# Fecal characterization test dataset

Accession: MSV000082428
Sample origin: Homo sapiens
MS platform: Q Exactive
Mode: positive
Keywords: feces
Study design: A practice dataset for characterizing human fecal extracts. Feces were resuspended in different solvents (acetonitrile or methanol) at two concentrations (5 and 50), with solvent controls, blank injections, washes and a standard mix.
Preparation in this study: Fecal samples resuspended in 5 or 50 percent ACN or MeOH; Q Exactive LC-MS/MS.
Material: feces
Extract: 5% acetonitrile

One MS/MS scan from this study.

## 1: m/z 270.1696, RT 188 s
strong (>30%): 252.1595 [C14H22NO3+] 270.1693 [precursor]
medium (5-30%): 70.0654 [C4H8N+] 86.0965 [C5H12N+] 159.0803 [C11H11O+] 138.0909 [C8H12NO+] 110.0713 213.0668 107.0853 [C8H11+] 81.0698 [C6H9+]

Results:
1 (270.1696): Ion formula C14H24NO4+; adduct and structure open.
